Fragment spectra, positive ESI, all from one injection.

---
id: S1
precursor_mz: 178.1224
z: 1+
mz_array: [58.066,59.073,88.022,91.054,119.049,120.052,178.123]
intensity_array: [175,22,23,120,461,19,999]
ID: The ion is C11H16NO+. Confidence 1.00. RT = 3.0 min.
Peaks: 178.123 = C11H16NO+ (precursor); 119.049 = C8H7O+ (C3H9N lost); 91.054 = C7H7+ (C4H9NO lost); 58.066 = C3H8N+
Candidates for C11H16NO [M]+, with the chance of each: (3-formylphenyl)methyl-trimethylazanium, C[N+](C)(C)Cc1cccc(C=O)c1 0.34; (2-formylphenyl)methyl-trimethylazanium, C[N+](C)(C)Cc1ccccc1C=O 0.27; trimethyl(phenacyl)azanium, C[N+](C)(C)CC(=O)c1ccccc1 0.16; (4-formylphenyl)methyl-trimethylazanium, C[N+](C)(C)Cc1ccc(C=O)cc1 0.04; other 0.19

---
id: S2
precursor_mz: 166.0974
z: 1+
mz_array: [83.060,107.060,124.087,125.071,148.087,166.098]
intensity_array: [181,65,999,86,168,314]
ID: Ion C8H12N3O+, likely [M+H]+ of C8H11N3O; structure open. Confidence 0.86. RT = 2.9 min.
Peaks: 166.098 = C8H12N3O+ (precursor); 148.087 = C8H10N3+ (H2O lost); 125.071 = C6H9N2O+ (C2H3N lost); 124.087 = C6H10N3+ (C2H2O lost); 107.060 = C6H7N2+ (C2H5NO lost); 83.060 = C4H7N2+ (C4H5NO lost)
Candidates for C8H11N3O [M+H]+, with the chance of each: N-(2,5-dimethylpyrimidin-4-yl)acetamide, CC(=O)Nc1nc(C)ncc1C (in silico) 0.09; CC(=O)Nc1cnc(C)nc1C (in silico) 0.04; CC(=O)Nc1nc(C)cnc1C (in silico) 0.04; other 0.83

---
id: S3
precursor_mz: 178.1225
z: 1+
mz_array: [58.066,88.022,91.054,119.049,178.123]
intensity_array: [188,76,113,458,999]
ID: The ion is C11H16NO+. Confidence 1.00. RT = 3.5 min.
Peaks: 178.123 = C11H16NO+ (precursor); 119.049 = C8H7O+ (C3H9N lost); 91.054 = C7H7+ (C4H9NO lost); 58.066 = C3H8N+
Candidates for C11H16NO [M]+, with the chance of each: (3-formylphenyl)methyl-trimethylazanium, C[N+](C)(C)Cc1cccc(C=O)c1 0.34; (2-formylphenyl)methyl-trimethylazanium, C[N+](C)(C)Cc1ccccc1C=O 0.27; trimethyl(phenacyl)azanium, C[N+](C)(C)CC(=O)c1ccccc1 0.16; (4-formylphenyl)methyl-trimethylazanium, C[N+](C)(C)Cc1ccc(C=O)cc1 0.04; other 0.19

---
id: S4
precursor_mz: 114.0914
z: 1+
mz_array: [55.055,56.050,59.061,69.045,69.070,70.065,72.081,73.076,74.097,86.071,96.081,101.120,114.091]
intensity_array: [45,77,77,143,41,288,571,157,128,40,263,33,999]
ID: The ion is C6H12NO+. Confidence 1.00. RT = 3.1 min.
Peaks: 114.091 = C6H12NO+ (precursor); 96.081 = C6H10N+ (H2O lost); 72.081 = C4H10N+ (C2H2O lost); 70.065 = C4H8N+ (C2H4O lost); 69.070 = C5H9+ (CH3NO lost); 56.050 = C3H6N+ (C3H6O lost); 55.055 = C4H7+ (C2H5NO lost)

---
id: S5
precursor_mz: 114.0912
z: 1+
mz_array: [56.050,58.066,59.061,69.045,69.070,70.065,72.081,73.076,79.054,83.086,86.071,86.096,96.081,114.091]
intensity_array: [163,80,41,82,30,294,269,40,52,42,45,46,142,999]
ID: The ion is C6H12NO+. Confidence 1.00. RT = 4.5 min.
Peaks: 114.091 = C6H12NO+ (precursor); 96.081 = C6H10N+ (H2O lost); 86.096 = C5H12N+ (CO lost); 79.054 = C6H7+ (H2O + NH3 lost); 72.081 = C4H10N+ (C2H2O lost); 70.065 = C4H8N+ (C2H4O lost); 69.070 = C5H9+ (CH3NO lost); 58.066 = C3H8N+ (C3H4O lost); 56.050 = C3H6N+ (C3H6O lost)

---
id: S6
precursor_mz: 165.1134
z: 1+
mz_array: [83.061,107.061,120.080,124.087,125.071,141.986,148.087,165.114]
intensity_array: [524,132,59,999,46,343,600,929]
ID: The ion is C8H13N4+. Confidence 1.00. RT = 3.4 min.
Peaks: 165.114 = C8H13N4+ (precursor); 148.087 = C8H10N3+ (NH3 lost); 124.087 = C6H10N3+ (C2H3N lost); 107.061 = C6H7N2+ (C2H6N2 lost); 83.061 = C4H7N2+ (C4H6N2 lost)

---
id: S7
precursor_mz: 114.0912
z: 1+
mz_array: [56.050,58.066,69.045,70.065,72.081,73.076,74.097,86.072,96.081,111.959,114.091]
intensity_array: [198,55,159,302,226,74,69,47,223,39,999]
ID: The ion is C6H12NO+. Confidence 1.00. RT = 4.2 min.
Peaks: 114.091 = C6H12NO+ (precursor); 96.081 = C6H10N+ (H2O lost); 72.081 = C4H10N+ (C2H2O lost); 70.065 = C4H8N+ (C2H4O lost); 58.066 = C3H8N+ (C3H4O lost); 56.050 = C3H6N+ (C3H6O lost)

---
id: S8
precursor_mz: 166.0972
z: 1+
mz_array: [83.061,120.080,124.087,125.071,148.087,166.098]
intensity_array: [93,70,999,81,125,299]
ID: Ion C8H12N3O+, likely [M+H]+ of C8H11N3O; structure open. Confidence 0.98. RT = 4.2 min.
Peaks: 166.098 = C8H12N3O+ (precursor); 148.087 = C8H10N3+ (H2O lost); 125.071 = C6H9N2O+ (C2H3N lost); 124.087 = C6H10N3+ (C2H2O lost); 83.061 = C4H7N2+ (C4H5NO lost)
Candidates for C8H11N3O [M+H]+, with the chance of each: N-(4,6-dimethylpyrimidin-2-yl)acetamide, CC(=O)Nc1nc(C)cc(C)n1 0.05; N-(2,5-dimethylpyrimidin-4-yl)acetamide, CC(=O)Nc1nc(C)ncc1C (in silico) 0.05; other 0.90

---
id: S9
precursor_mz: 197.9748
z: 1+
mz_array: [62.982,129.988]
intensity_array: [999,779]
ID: Unassigned. RT = 2.7 min

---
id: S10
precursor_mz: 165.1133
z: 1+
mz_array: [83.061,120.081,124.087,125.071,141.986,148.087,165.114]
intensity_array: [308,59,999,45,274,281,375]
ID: The ion is C8H13N4+. Confidence 1.00. RT = 3.7 min.
Peaks: 165.114 = C8H13N4+ (precursor); 148.087 = C8H10N3+ (NH3 lost); 124.087 = C6H10N3+ (C2H3N lost); 83.061 = C4H7N2+ (C4H6N2 lost)

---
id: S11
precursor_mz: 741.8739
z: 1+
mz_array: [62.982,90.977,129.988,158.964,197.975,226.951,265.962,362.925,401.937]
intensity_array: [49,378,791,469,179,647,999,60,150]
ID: Unknown. RT = 3.7 min

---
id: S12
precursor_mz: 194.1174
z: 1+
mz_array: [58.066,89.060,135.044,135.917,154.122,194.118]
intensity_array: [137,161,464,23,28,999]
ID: Ion C11H16NO2+, likely [M+H]+ of C11H15NO2; structure open. Confidence 0.93. RT = 2.7 min.
Peaks: 194.118 = C11H16NO2+ (precursor); 135.044 = C8H7O2+ (C3H9N lost); 58.066 = C3H8N+
Candidates for C11H15NO2 [M+H]+, with the chance of each: 1,3-Benzodioxolylbutanamine, CCC(N)Cc1ccc2c(c1)OCO2 0.07; CNC(C)Cc1cccc(C(=O)O)c1 (in silico) 0.04; other 0.89

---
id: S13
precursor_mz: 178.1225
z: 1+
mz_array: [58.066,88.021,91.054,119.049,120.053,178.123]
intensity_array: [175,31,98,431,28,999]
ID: The ion is C11H16NO+. Likely class: Benzene and substituted derivatives. Confidence 1.00. RT = 2.8 min.
Peaks: 178.123 = C11H16NO+ (precursor); 119.049 = C8H7O+ (C3H9N lost); 91.054 = C7H7+ (C4H9NO lost); 58.066 = C3H8N+
Candidates for C11H16NO [M]+, with the chance of each: (3-formylphenyl)methyl-trimethylazanium, C[N+](C)(C)Cc1cccc(C=O)c1 0.34; (2-formylphenyl)methyl-trimethylazanium, C[N+](C)(C)Cc1ccccc1C=O 0.27; trimethyl(phenacyl)azanium, C[N+](C)(C)CC(=O)c1ccccc1 0.16; (4-formylphenyl)methyl-trimethylazanium, C[N+](C)(C)Cc1ccc(C=O)cc1 0.04; other 0.19

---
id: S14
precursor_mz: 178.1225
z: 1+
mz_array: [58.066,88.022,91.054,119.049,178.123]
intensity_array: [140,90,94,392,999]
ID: The ion is C11H16NO+. Confidence 1.00. RT = 4.0 min.
Peaks: 178.123 = C11H16NO+ (precursor); 119.049 = C8H7O+ (C3H9N lost); 91.054 = C7H7+ (C4H9NO lost); 58.066 = C3H8N+
Candidates for C11H16NO [M]+, with the chance of each: (3-formylphenyl)methyl-trimethylazanium, C[N+](C)(C)Cc1cccc(C=O)c1 0.34; (2-formylphenyl)methyl-trimethylazanium, C[N+](C)(C)Cc1ccccc1C=O 0.27; trimethyl(phenacyl)azanium, C[N+](C)(C)CC(=O)c1ccccc1 0.16; (4-formylphenyl)methyl-trimethylazanium, C[N+](C)(C)Cc1ccc(C=O)cc1 0.04; other 0.19

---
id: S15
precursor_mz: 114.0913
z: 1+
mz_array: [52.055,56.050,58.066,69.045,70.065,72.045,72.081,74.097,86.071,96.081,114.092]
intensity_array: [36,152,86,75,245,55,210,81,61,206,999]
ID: The ion is C6H12NO+. Confidence 1.00. RT = 3.9 min.
Peaks: 114.092 = C6H12NO+ (precursor); 96.081 = C6H10N+ (H2O lost); 72.081 = C4H10N+ (C2H2O lost); 72.045 = C3H6NO+ (C3H6 lost); 70.065 = C4H8N+ (C2H4O lost); 58.066 = C3H8N+ (C3H4O lost); 56.050 = C3H6N+ (C3H6O lost)

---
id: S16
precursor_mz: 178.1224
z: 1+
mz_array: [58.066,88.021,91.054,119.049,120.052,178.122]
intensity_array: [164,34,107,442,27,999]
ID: The ion is C11H16NO+. Confidence 1.00. RT = 3.3 min.
Peaks: 178.122 = C11H16NO+ (precursor); 119.049 = C8H7O+ (C3H9N lost); 91.054 = C7H7+ (C4H9NO lost); 58.066 = C3H8N+
Candidates for C11H16NO [M]+, with the chance of each: (3-formylphenyl)methyl-trimethylazanium, C[N+](C)(C)Cc1cccc(C=O)c1 0.34; (2-formylphenyl)methyl-trimethylazanium, C[N+](C)(C)Cc1ccccc1C=O 0.27; trimethyl(phenacyl)azanium, C[N+](C)(C)CC(=O)c1ccccc1 0.16; (4-formylphenyl)methyl-trimethylazanium, C[N+](C)(C)Cc1ccc(C=O)cc1 0.04; other 0.19

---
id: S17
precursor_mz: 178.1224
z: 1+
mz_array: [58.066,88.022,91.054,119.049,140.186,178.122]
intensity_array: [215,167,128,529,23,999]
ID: The ion is C11H16NO+. Confidence 1.00. RT = 4.3 min.
Peaks: 178.122 = C11H16NO+ (precursor); 119.049 = C8H7O+ (C3H9N lost); 91.054 = C7H7+ (C4H9NO lost); 58.066 = C3H8N+
Candidates for C11H16NO [M]+, with the chance of each: (3-formylphenyl)methyl-trimethylazanium, C[N+](C)(C)Cc1cccc(C=O)c1 0.34; (2-formylphenyl)methyl-trimethylazanium, C[N+](C)(C)Cc1ccccc1C=O 0.27; trimethyl(phenacyl)azanium, C[N+](C)(C)CC(=O)c1ccccc1 0.16; (4-formylphenyl)methyl-trimethylazanium, C[N+](C)(C)Cc1ccc(C=O)cc1 0.04; other 0.19

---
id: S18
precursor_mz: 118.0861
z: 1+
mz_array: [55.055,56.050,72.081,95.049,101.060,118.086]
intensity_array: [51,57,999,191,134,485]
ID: The ion is C5H12NO2+. Confidence 1.00. RT = 4.0 min.
Peaks: 118.086 = C5H12NO2+ (precursor); 101.060 = C5H9O2+ (NH3 lost); 72.081 = C4H10N+ (CH2O2 lost); 56.050 = C3H6N+ (C2H6O2 lost); 55.055 = C4H7+ (CH5NO2 lost)

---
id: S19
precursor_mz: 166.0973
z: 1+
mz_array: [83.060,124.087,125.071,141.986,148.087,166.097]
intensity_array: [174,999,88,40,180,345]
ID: Ion C8H12N3O+, likely [M+H]+ of C8H11N3O; structure open. Confidence 0.87. RT = 3.4 min.
Peaks: 166.097 = C8H12N3O+ (precursor); 148.087 = C8H10N3+ (H2O lost); 125.071 = C6H9N2O+ (C2H3N lost); 124.087 = C6H10N3+ (C2H2O lost); 83.060 = C4H7N2+ (C4H5NO lost)
Candidates for C8H11N3O [M+H]+, with the chance of each: N-(2,5-dimethylpyrimidin-4-yl)acetamide, CC(=O)Nc1nc(C)ncc1C (in silico) 0.09; CC(=O)Nc1cnc(C)nc1C (in silico) 0.04; CC(=O)Nc1nc(C)cnc1C (in silico) 0.04; other 0.83

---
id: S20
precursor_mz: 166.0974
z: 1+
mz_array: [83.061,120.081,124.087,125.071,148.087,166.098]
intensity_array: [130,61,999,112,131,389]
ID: Ion C8H12N3O+, likely [M+H]+ of C8H11N3O; structure open. Confidence 0.84. RT = 3.7 min.
Peaks: 166.098 = C8H12N3O+ (precursor); 148.087 = C8H10N3+ (H2O lost); 125.071 = C6H9N2O+ (C2H3N lost); 124.087 = C6H10N3+ (C2H2O lost); 83.061 = C4H7N2+ (C4H5NO lost)
Candidates for C8H11N3O [M+H]+, with the chance of each: N-(2,5-dimethylpyrimidin-4-yl)acetamide, CC(=O)Nc1nc(C)ncc1C (in silico) 0.09; CC(=O)Nc1cnc(C)nc1C (in silico) 0.04; CC(=O)Nc1nc(C)cnc1C (in silico) 0.04; other 0.83

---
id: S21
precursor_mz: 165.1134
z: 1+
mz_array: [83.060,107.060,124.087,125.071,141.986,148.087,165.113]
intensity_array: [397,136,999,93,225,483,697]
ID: The ion is C8H13N4+. Confidence 1.00. RT = 2.9 min.
Peaks: 165.113 = C8H13N4+ (precursor); 148.087 = C8H10N3+ (NH3 lost); 124.087 = C6H10N3+ (C2H3N lost); 107.060 = C6H7N2+ (C2H6N2 lost); 83.060 = C4H7N2+ (C4H6N2 lost)

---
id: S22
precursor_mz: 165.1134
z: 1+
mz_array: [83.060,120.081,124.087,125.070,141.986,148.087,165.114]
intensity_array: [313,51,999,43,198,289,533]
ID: The ion is C8H13N4+. Confidence 1.00. RT = 4.2 min.
Peaks: 165.114 = C8H13N4+ (precursor); 148.087 = C8H10N3+ (NH3 lost); 124.087 = C6H10N3+ (C2H3N lost); 83.060 = C4H7N2+ (C4H6N2 lost)

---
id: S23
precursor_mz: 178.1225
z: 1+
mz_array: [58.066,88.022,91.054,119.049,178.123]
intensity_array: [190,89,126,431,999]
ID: The ion is C11H16NO+. Confidence 1.00. RT = 3.8 min.
Peaks: 178.123 = C11H16NO+ (precursor); 119.049 = C8H7O+ (C3H9N lost); 91.054 = C7H7+ (C4H9NO lost); 58.066 = C3H8N+
Candidates for C11H16NO [M]+, with the chance of each: (3-formylphenyl)methyl-trimethylazanium, C[N+](C)(C)Cc1cccc(C=O)c1 0.34; (2-formylphenyl)methyl-trimethylazanium, C[N+](C)(C)Cc1ccccc1C=O 0.27; trimethyl(phenacyl)azanium, C[N+](C)(C)CC(=O)c1ccccc1 0.16; (4-formylphenyl)methyl-trimethylazanium, C[N+](C)(C)Cc1ccc(C=O)cc1 0.04; other 0.19

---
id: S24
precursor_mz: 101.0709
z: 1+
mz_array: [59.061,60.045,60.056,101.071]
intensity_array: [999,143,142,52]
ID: Ion C4H9N2O+, likely [M+H]+ of C4H8N2O; structure open. Confidence 0.91. RT = 4.5 min.
Peaks: 101.071 = C4H9N2O+ (precursor); 60.045 = C2H6NO+ (C2H3N lost); 59.061 = C2H7N2+ (C2H2O lost)

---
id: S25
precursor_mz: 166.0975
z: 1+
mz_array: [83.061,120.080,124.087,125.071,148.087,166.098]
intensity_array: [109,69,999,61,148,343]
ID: Ion C8H12N3O+, likely [M+H]+ of C8H11N3O; structure open. Confidence 0.98. RT = 4.5 min.
Peaks: 166.098 = C8H12N3O+ (precursor); 148.087 = C8H10N3+ (H2O lost); 125.071 = C6H9N2O+ (C2H3N lost); 124.087 = C6H10N3+ (C2H2O lost); 83.061 = C4H7N2+ (C4H5NO lost)
Candidates for C8H11N3O [M+H]+, with the chance of each: N-(2,5-dimethylpyrimidin-4-yl)acetamide, CC(=O)Nc1nc(C)ncc1C (in silico) 0.05; N-(4,6-dimethylpyrimidin-2-yl)acetamide, CC(=O)Nc1nc(C)cc(C)n1 0.04; CC(=O)Nc1cnc(C)nc1C (in silico) 0.03; other 0.88

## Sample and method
Acquired on: Q Exactive
Sample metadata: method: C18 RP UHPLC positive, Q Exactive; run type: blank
Study: Neurogerm Core buffer-stored samples.
